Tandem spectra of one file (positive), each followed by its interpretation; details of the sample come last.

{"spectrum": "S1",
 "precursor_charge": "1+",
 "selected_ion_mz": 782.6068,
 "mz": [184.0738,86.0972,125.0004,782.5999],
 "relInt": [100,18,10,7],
 "annotation": ["C5H15NO4P+","C5H12N+","C2H6O4P+",""]}
Annotation: Ion formula probably C45H85NO7P+. Estimated probability 0.85. RT = 9.6 min

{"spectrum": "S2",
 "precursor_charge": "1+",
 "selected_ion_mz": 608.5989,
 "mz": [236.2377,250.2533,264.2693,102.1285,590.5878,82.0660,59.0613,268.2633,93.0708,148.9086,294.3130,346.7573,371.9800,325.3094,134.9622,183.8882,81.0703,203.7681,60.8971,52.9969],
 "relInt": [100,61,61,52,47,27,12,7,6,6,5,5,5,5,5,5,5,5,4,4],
 "annotation": ["C16H30N+","C17H32N+","C18H34N+","C6H16N+","C39H76NO2+","C5H8N+","","","C7H9+","","","","","","","","C6H9+","","",""]}
Annotation: [M+H]+ of Cer 39:1;O2, C39H77NO3. Estimated probability 0.91. RT = 11.5 min

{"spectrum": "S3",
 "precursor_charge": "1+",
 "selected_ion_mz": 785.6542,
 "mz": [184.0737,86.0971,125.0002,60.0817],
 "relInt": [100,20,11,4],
 "annotation": ["C5H15NO4P+","C5H12N+","C2H6O4P+","C3H10N+"]}
Annotation: [M+H]+ of SM 40:2;O2, C45H89N2O6P. Estimated probability 1.00. RT = 10.6 min

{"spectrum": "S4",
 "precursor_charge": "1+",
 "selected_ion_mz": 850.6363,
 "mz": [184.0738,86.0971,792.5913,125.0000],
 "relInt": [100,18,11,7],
 "annotation": ["C5H15NO4P+","C5H12N+","C46H83NO7P+","C2H6O4P+"]}
Annotation: Precursor ion composition C49H89NO8P+; no structure assigned. RT = 8.4 min

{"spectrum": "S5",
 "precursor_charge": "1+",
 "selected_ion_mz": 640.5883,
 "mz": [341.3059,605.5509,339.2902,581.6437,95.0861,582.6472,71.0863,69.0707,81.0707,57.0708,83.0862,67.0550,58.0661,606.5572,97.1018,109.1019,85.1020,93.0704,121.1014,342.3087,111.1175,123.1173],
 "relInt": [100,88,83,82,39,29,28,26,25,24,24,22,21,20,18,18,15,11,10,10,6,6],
 "annotation": ["C21H41O3+","C39H73O4+","C21H39O3+","","C7H11+","","C5H11+","C5H9+","C6H9+","C4H9+","C6H11+","C5H7+","","","C7H13+","C8H13+","C6H13+","C7H9+","C9H13+","","C8H15+","C9H15+"]}
Annotation: Ion formula C39H78NO5+; adduct and structure open. Likely class: Glycerolipids. Estimated probability 1.00. RT = 11.5 min

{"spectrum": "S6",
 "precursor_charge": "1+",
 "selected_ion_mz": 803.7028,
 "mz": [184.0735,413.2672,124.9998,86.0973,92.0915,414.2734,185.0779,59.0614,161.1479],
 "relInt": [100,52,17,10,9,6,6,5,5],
 "annotation": ["C5H15NO4P+","","","C5H12N+","","","","C2H7N2+",""]}
Annotation: sphingomyelin; SM 41:0;O2; C46H95N2O6P; [M+H]+. Sum composition; the individual chains are not resolved. RT = 11.6 min

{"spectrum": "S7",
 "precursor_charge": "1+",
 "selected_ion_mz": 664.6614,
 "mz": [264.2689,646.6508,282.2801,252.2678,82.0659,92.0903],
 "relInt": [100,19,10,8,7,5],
 "annotation": ["C18H34N+","C43H84NO2+","C18H36NO+","","C5H8N+",""]}
Annotation: Fragments are those of a ceramide. Mass fits Cer 18:1;O2/25:0, C43H85NO3, as [M+H]+. RT = 12.2 min

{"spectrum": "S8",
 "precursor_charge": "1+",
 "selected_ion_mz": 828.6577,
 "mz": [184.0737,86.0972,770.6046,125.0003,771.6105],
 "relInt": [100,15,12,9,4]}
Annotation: Not annotated. RT = 9.5 min

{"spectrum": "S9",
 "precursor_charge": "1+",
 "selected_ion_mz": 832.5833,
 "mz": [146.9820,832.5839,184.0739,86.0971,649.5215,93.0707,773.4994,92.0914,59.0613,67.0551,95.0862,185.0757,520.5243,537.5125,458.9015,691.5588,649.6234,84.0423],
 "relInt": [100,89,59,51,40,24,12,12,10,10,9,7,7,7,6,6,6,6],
 "annotation": ["C2H5NaO4P+","precursor","","C5H12N+","","C7H9+","","","","C5H7+","C7H11+","","","","","","","C2H7NNaO+"]}
Annotation: Ion formula C46H84NNaO8P+; adduct and structure open. Likely class: Glycerophospholipids. Estimated probability 0.97. RT = 8.5 min

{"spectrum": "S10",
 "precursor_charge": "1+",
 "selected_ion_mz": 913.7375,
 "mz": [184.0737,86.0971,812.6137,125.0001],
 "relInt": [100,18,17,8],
 "annotation": ["C5H15NO4P+","C5H12N+","","C2H6O4P+"]}
Annotation: [M+NH4]+ of PC 44:3, C52H98NO8P. Estimated probability 0.90. RT = 10.2 min

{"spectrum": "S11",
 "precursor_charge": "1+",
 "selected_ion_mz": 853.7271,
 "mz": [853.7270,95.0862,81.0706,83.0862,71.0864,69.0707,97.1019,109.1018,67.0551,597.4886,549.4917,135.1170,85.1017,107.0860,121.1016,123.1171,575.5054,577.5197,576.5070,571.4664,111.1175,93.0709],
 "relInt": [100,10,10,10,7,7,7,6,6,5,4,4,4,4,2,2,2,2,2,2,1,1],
 "annotation": ["precursor","C7H11+","C6H9+","C6H11+","C5H11+","C5H9+","C7H13+","C8H13+","C5H7+","C37H66NaO4+","C35H65O4+","C10H15+","C6H13+","C8H11+","C9H13+","C9H15+","","","","","C8H15+","C7H9+"]}
Annotation: Ion C53H98NaO6+, likely [M+Na]+ of C53H98O6; structure open. Likely class: Glycerolipids. Estimated probability 0.90. RT = 13.2 min

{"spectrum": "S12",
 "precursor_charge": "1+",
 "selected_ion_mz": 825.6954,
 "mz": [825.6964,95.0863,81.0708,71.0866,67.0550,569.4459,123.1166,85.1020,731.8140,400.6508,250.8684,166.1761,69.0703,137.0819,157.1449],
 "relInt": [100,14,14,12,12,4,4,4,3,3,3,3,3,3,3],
 "annotation": ["precursor","C7H11+","C6H9+","C5H11+","C5H7+","","C9H15+","C6H13+","","","","","C5H9+","C5H13O4+",""]}
Annotation: Ion formula probably C51H94NaO6+. RT = 12.9 min

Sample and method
Source: Homo sapiens
Study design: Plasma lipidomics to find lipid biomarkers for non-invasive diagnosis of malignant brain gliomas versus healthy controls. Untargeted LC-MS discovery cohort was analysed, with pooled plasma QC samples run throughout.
Material: plasma
Method: positive mode (ESI+)
Extract: chloroform/methanol (2:1)
Project: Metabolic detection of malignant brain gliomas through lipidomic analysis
